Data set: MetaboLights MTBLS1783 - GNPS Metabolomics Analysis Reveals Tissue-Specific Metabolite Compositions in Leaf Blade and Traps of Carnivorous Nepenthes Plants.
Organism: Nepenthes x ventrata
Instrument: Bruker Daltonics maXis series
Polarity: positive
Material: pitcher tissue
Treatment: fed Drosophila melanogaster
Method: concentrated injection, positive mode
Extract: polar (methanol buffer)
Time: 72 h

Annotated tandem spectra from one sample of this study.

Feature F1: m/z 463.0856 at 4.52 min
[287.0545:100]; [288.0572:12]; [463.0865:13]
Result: Composition C21H19O12+; not identified further. Likely class: Flavonoids. Estimated probability 0.99.
Ranked candidates: O=C(O)C1OC(Oc2cc3c(O)cc(O)cc3[o+]c2-c2ccc(O)c(O)c2)C(O)C(O)C1O as [M]+ (10%); O=C(O)C1OC(Oc2cc(O)c3cc(O)c(-c4ccc(O)c(O)c4)[o+]c3c2)C(O)C(O)C1O as [M]+ (5%); Luteolin 7-glucuronide, O=C(O)C1OC(Oc2cc(O)c3c(=O)cc(-c4ccc(O)c(O)c4)oc3c2)C(O)C(O)C1O as [M+H]+ (4%); not listed (81%)
Peak assignments: 287.0545 C15H11O6+ (loss of C6H8O6); 463.0865 precursor

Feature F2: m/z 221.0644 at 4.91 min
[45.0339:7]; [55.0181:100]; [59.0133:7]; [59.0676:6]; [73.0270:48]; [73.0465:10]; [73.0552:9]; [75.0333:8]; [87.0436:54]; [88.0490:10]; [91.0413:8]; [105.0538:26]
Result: C8H13O7+; most likely C8H12O7 as [M+H]+. No structure assigned. Estimated probability 0.96.
Peak assignments: 45.0339 C2H5O+ (loss of C6H8O6); 55.0181 C3H3O+ (loss of C5H10O6); 59.0133 C2H3O2+ (loss of C6H10O5); 87.0436 C4H7O2+ (loss of C4H6O5); 105.0538 C4H9O3+ (loss of C4H4O4)

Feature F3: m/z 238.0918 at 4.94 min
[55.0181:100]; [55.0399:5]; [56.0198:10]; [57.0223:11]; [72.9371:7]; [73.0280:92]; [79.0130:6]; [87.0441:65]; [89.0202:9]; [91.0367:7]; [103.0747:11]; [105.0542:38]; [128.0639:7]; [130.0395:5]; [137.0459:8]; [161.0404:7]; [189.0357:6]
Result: C8H16NO7+; most likely C8H12O7 as [M+NH4]+. No structure assigned. Estimated probability 0.94.
Peak assignments: 55.0181 C3H3O+ (loss of C5H13NO6); 73.0280 C3H5O2+ (loss of C5H11NO5); 87.0441 C4H7O2+ (loss of C4H9NO5); 103.0747 C5H11O2+ (loss of C3H5NO5); 105.0542 C4H9O3+ (loss of C4H7NO4)

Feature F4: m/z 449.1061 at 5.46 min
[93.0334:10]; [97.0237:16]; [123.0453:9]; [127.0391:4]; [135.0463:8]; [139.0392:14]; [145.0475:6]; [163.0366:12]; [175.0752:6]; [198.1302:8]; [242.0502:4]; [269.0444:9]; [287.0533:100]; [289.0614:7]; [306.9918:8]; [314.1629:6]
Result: Composition C21H21O11+; not identified further. Estimated probability 1.00.
Peak assignments: 93.0334 C6H5O+; 127.0391 C6H7O3+; 139.0392 C7H7O3+; 175.0752 C11H11O2+; 269.0444 C15H9O5+ (loss of C6H12O6); 287.0533 C15H11O6+ (loss of C6H10O5)

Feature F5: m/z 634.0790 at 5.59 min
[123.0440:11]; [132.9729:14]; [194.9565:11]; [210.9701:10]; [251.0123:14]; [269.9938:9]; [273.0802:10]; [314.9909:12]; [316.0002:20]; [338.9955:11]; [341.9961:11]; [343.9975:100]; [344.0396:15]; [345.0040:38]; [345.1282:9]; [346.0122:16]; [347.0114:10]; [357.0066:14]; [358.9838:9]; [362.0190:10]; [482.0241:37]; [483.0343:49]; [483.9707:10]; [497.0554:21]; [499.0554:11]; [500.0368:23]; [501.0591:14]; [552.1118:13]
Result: Unknown.

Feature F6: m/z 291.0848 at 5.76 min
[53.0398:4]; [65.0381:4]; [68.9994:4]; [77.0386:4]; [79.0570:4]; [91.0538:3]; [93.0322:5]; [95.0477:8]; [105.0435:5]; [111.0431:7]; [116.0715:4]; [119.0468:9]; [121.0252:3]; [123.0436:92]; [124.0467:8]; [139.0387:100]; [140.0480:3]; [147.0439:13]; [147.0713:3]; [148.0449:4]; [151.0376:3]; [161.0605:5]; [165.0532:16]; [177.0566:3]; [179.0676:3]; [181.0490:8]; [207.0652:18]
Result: Neutral formula C15H14O6 ([M+H]+); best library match epicatechin, SMILES Oc1cc(O)cc2c1CC(O)C(c1ccc(O)c(O)c1)O2. Ambiguous: 3`,4,4`,5,7-Pentahydroxyflavan (Oc1cc(O)c2c(c1)OC(c1ccc(O)c(O)c1)CC2O) fits too. Compound class: Phenylpropanoids and polyketides > Flavonoids.
Peak assignments: 65.0381 C5H5+; 91.0538 C7H7+; 93.0322 C6H5O+ (loss of C9H10O5); 111.0431 C6H7O2+ (loss of C9H8O4); 123.0436 C7H7O2+ (loss of C8H8O4); 139.0387 C7H7O3+ (loss of C8H8O3); 147.0439 C9H7O2+ (loss of C6H8O4); 151.0376 C8H7O3+ (loss of C7H8O3); 165.0532 C9H9O3+ (loss of C6H6O3); 181.0490 C9H9O4+ (loss of C6H6O2); 207.0652 C11H11O4+ (loss of C4H4O2)

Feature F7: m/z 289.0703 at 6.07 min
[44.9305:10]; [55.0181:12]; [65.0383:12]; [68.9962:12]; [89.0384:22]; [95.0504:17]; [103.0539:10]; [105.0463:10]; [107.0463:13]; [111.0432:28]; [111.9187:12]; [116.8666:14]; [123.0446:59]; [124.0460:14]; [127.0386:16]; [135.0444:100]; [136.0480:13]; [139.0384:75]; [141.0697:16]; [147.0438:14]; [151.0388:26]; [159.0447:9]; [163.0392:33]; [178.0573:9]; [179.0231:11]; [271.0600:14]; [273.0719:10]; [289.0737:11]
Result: C15H13O6+; most likely C15H12O6 as [M+H]+. No structure assigned. Estimated probability 0.94.
Ranked candidates for C15H12O6 [M+H]+: O=C1Cc2c(O)cc(O)cc2OC1c1ccc(O)c(O)c1 (13%); 2-(3,4-dihydroxyphenyl)-4H-chromene-4,5,7-triol, Oc1cc(O)c2c(c1)OC(c1ccc(O)c(O)c1)=CC2O (6%); 4-(5,7-dihydroxy-2H-chromen-3-yl)benzene-1,2,3-triol, Oc1cc(O)c2c(c1)OCC(c1ccc(O)c(O)c1O)=C2 (3%); not listed (78%)
Peak assignments: 55.0181 C3H3O+; 65.0383 C5H5+; 68.9962 C3HO2+; 89.0384 C7H5+; 103.0539 C8H7+ (loss of C7H6O6); 111.0432 C6H7O2+ (loss of C9H6O4); 123.0446 C7H7O2+ (loss of C8H6O4); 127.0386 C6H7O3+ (loss of C9H6O3); 135.0444 C8H7O2+ (loss of C7H6O4); 139.0384 C7H7O3+ (loss of C8H6O3); 141.0697 C11H9+ (loss of C4H4O6); 147.0438 C9H7O2+ (loss of C6H6O4); 151.0388 C8H7O3+ (loss of C7H6O3); 163.0392 C9H7O3+ (loss of C6H6O3); 271.0600 C15H11O5+ (loss of H2O)

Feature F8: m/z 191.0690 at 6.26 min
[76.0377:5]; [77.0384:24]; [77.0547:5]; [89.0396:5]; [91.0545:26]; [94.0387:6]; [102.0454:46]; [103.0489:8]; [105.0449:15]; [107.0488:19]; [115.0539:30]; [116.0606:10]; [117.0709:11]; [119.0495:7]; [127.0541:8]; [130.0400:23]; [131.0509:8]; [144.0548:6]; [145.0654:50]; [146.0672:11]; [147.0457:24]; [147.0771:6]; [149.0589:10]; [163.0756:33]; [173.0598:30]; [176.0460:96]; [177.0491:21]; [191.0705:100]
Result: Composition C11H11O3+; not identified further. Estimated probability 1.00.
Peak assignments: 77.0384 C6H5+ (loss of C5H6O3); 91.0545 C7H7+ (loss of C4H4O3); 102.0454 C8H6+•; 107.0488 C7H7O+ (loss of C4H4O2); 115.0539 C9H7+ (loss of C2H4O3); 119.0495 C8H7O+ (loss of C3H4O2); 127.0541 C10H7+ (loss of CH2O2 + H2O); 130.0400 C9H6O+•; 145.0654 C10H9O+ (loss of CH2O2); 149.0589 C9H9O2+ (loss of C2H2O); 163.0756 C10H11O2+ (loss of CO); 173.0598 C11H9O2+ (loss of H2O); 176.0460 C10H8O3+•; 191.0705 precursor

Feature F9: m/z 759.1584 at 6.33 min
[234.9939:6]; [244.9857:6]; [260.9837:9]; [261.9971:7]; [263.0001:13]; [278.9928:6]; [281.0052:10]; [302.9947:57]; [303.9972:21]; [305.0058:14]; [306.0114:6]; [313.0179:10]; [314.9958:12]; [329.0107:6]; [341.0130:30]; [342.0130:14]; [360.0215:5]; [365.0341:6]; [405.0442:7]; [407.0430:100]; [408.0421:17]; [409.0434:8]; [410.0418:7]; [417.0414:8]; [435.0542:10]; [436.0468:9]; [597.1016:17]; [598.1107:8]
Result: No annotation.

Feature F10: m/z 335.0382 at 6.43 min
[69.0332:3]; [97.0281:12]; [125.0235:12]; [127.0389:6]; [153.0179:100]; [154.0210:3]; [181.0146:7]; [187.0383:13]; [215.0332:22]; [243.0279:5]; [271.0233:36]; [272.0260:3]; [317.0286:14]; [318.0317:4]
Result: C15H11O9+; most likely C15H10O9 as [M+H]+. No structure assigned. Estimated probability 0.99.
Peak assignments: 97.0281 C5H5O2+; 125.0235 C6H5O3+; 153.0179 C7H5O4+ (loss of C8H6O5); 187.0383 C11H7O3+ (loss of C4H4O6); 215.0332 C12H7O4+ (loss of C3H4O5); 243.0279 C13H7O5+ (loss of C2H4O4); 317.0286 C15H9O8+ (loss of H2O)

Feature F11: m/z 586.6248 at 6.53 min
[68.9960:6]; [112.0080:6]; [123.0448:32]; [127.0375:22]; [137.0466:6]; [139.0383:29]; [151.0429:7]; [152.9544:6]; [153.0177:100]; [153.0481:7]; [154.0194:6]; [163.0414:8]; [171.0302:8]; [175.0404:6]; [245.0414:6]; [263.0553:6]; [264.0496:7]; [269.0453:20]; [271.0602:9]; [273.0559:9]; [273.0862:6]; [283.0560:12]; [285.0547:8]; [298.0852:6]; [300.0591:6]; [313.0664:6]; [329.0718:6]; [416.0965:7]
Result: Unknown.

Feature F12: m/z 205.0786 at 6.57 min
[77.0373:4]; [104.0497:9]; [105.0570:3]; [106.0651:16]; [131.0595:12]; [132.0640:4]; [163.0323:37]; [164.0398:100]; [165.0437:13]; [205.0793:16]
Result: C11H13N2S+; most likely C11H12N2S as [M+H]+. No structure assigned. Estimated probability 0.98.
Ranked candidates for C11H12N2S [M+H]+: 6-methyl-2-prop-2-enylsulfanyl-1H-benzimidazole, C=CCSc1nc2ccc(C)cc2[nH]1 (38%); 4-methyl-2-prop-2-enylsulfanyl-1H-benzimidazole, C=CCSc1nc2c(C)cccc2[nH]1 (4%); not listed (58%)
Peak assignments: 104.0497 C7H6N+ (loss of C4H7NS); 106.0651 C7H8N+ (loss of C4H5NS); 131.0595 C8H7N2+ (loss of C3H6S); 163.0323 C8H7N2S+ (loss of C3H6); 164.0398 C8H8N2S+•; 205.0793 precursor

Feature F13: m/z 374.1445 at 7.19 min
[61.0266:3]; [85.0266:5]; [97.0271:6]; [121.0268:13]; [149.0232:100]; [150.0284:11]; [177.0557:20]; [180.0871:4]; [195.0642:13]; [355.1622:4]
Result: Composition C16H24NO9+; not identified further. Likely class: Organooxygen compounds. Estimated probability 1.00.
Peak assignments: 149.0232 C8H5O3+; 177.0557 C13H7N+•; 195.0642 C10H11O4+ (loss of C6H13NO5)

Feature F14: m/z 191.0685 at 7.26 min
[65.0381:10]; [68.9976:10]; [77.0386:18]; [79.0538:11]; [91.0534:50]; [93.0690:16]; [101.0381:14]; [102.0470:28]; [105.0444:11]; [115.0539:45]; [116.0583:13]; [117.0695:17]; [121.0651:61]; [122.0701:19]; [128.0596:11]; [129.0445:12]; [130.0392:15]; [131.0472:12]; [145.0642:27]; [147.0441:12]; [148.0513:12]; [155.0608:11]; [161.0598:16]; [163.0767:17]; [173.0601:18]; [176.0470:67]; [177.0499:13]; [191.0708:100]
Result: Composition C11H11O3+; not identified further. Estimated probability 1.00.
Peak assignments: 65.0381 C5H5+ (loss of C6H6O3); 68.9976 C3HO2+ (loss of C8H10O); 77.0386 C6H5+ (loss of C5H6O3); 79.0538 C6H7+ (loss of C5H4O3); 91.0534 C7H7+ (loss of C4H4O3); 93.0690 C7H9+ (loss of C4H2O3); 101.0381 C8H5+ (loss of C3H6O3); 102.0470 C8H6+•; 115.0539 C9H7+ (loss of C2H4O3); 117.0695 C9H9+ (loss of C2H2O3); 121.0651 C8H9O+ (loss of C3H2O2); 145.0642 C10H9O+ (loss of CH2O2); 147.0441 C9H7O2+ (loss of C2H4O); 148.0513 C9H8O2+•; 161.0598 C10H9O2+ (loss of CH2O); 173.0601 C11H9O2+ (loss of H2O); 176.0470 C10H8O3+•; 191.0708 precursor

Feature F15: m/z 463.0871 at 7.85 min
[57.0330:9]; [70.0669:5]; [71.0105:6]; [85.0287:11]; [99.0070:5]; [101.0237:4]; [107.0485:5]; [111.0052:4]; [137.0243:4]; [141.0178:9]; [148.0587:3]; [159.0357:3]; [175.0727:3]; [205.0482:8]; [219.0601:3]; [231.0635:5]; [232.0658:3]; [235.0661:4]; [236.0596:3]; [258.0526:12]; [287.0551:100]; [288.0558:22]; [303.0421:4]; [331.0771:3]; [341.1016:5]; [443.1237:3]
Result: C21H19O12+; most likely C21H18O12 as [M+H]+. No structure assigned. Likely class: Flavonoids. Estimated probability 0.72.
Peak assignments: 57.0330 C3H5O+; 85.0287 C4H5O2+; 99.0070 C4H3O3+; 107.0485 C7H7O+; 141.0178 C6H5O4+; 205.0482 C11H9O4+; 231.0635 C13H11O4+; 258.0526 C14H10O5+•; 287.0551 C15H11O6+ (loss of C6H8O6); 341.1016 C19H17O6+ (loss of C2H2O6)

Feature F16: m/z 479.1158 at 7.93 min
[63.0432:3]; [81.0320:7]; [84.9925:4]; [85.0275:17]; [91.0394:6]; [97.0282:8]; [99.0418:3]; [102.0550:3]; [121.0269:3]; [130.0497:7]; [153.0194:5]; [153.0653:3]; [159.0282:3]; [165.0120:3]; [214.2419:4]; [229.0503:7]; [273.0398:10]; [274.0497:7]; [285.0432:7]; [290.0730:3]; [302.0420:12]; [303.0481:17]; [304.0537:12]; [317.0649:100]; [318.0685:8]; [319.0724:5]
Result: Level 3: C22H22O12 | [M+H]+ | Isorhamnetin-3-O-glucoside or isomer | COc1cc(-c2oc3cc(O)cc(O)c3c(=O)c2OC2OC(CO)C(O)C(O)C2O)ccc1O. Belongs to Phenylpropanoids and polyketides / Flavonoids.
Peak assignments: 85.0275 C4H5O2+; 91.0394 C3H7O3+; 97.0282 C5H5O2+; 229.0503 C13H9O4+; 273.0398 C14H9O6+; 285.0432 C8H13O11+ (loss of C14H10O); 302.0420 C15H10O7+•; 303.0481 C15H11O7+ (loss of C7H12O5); 317.0649 C16H13O7+ (loss of C6H10O5)

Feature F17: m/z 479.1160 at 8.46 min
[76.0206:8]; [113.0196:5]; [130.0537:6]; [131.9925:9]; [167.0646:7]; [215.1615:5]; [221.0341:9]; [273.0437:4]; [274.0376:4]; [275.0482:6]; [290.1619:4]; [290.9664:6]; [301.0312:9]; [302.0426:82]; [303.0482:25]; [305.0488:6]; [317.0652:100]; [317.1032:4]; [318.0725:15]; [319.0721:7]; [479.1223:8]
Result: Composition C22H23O12+; not identified further. Likely class: Flavonoids. Estimated probability 1.00.
Peak assignments: 302.0426 C15H10O7+•; 305.0488 C11H13O10+ (loss of C11H10O2); 317.0652 C16H13O7+ (loss of C6H10O5); 318.0725 C16H14O7+•; 479.1223 precursor

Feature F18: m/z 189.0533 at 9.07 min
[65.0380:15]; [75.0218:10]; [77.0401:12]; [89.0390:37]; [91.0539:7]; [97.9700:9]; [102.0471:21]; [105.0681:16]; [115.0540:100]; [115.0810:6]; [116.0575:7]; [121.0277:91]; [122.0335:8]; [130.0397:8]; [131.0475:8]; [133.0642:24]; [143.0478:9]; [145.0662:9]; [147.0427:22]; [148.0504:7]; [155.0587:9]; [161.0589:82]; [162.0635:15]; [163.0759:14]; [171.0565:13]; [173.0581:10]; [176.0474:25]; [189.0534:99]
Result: Composition C11H9O3+; not identified further. Likely class: Naphthalenes. Estimated probability 1.00.
Peak assignments: 65.0380 C5H5+ (loss of C6H4O3); 89.0390 C7H5+ (loss of C4H4O3); 91.0539 C7H7+ (loss of C4H2O3); 102.0471 C8H6+•; 115.0540 C9H7+ (loss of C2H2O3); 121.0277 C7H5O2+ (loss of C4H4O); 133.0642 C9H9O+ (loss of C2O2); 143.0478 C10H7O+ (loss of CH2O2); 147.0427 C9H7O2+ (loss of C2H2O); 161.0589 C10H9O2+ (loss of CO); 176.0474 C10H8O3+•; 189.0534 precursor

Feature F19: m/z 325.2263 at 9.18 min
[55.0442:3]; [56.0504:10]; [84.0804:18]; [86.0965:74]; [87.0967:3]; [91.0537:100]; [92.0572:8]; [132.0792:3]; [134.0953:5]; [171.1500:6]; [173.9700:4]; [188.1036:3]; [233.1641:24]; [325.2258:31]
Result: [M]+, C21H29N2O, CC[N+](CC)(CC(=O)Nc1c(C)cccc1C)Cc1ccccc1, Denatonium [level 2] Stereochemistry is not determined. Class: Organic acids and derivatives / Carboxylic acids and derivatives.
Peak assignments: 84.0804 C5H10N+; 86.0965 C5H12N+; 91.0537 C7H7+ benzyl/tropylium; 233.1641 C14H21N2O+ (loss of C7H8); 325.2258 precursor

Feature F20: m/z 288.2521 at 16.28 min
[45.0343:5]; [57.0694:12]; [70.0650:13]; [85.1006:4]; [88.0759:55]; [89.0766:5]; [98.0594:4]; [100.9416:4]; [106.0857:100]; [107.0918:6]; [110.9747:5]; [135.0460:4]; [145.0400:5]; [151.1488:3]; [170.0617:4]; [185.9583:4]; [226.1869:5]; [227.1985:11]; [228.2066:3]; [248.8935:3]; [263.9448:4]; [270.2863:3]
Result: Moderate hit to Lauryl diethanolamide, OCCN(CCO)C(=O)CCCCCCCCCCC; C16H33NO3 as [M+H]+. The formula is firmer than the structure. Branching and double-bond position are not determined by this spectrum. Class: Lipids and lipid-like molecules / Fatty Acyls.
Peak assignments: 57.0694 C4H9+; 70.0650 C4H8N+; 85.1006 C6H13+; 88.0759 C4H10NO+; 106.0857 C4H12NO2+ (loss of C12H22O); 227.1985 C14H27O2+ (loss of C2H7NO)

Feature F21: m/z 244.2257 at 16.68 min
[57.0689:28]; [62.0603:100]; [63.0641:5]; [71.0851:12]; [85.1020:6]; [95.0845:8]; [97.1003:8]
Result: Level 3: NAE 12:0 | C14H29NO2 | [M+H]+.
Peak assignments: 57.0689 C4H9+ (loss of C10H21NO2); 62.0603 C2H8NO+ (loss of C12H22O); 71.0851 C5H11+ (loss of C9H19NO2); 95.0845 C7H11+ (loss of C7H19NO2); 97.1003 C7H13+ (loss of C7H17NO2)

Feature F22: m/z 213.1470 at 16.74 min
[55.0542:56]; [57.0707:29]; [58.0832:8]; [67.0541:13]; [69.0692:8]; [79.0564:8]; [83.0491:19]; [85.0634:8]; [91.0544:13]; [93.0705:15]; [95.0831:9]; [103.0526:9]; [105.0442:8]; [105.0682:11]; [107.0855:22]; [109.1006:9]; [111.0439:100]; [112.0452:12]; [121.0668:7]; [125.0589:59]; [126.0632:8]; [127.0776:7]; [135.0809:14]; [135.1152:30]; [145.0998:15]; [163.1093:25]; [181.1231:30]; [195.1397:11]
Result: C12H21O3+; most likely C12H20O3 as [M+H]+. No structure assigned. Estimated probability 0.93.
Peak assignments: 55.0542 C4H7+ (loss of C8H14O3); 57.0707 C4H9+ (loss of C8H12O3); 67.0541 C5H7+ (loss of C7H14O3); 69.0692 C5H9+ (loss of C7H12O3); 83.0491 C5H7O+ (loss of C7H14O2); 91.0544 C7H7+ (loss of C5H14O3); 93.0705 C7H9+ (loss of C5H12O3); 107.0855 C8H11+ (loss of C4H10O3); 109.1006 C8H13+ (loss of C4H8O3); 111.0439 C6H7O2+ (loss of C6H14O); 125.0589 C7H9O2+ (loss of C5H12O); 135.0809 C9H11O+ (loss of C3H10O2); 145.0998 C11H13+ (loss of CH8O3)
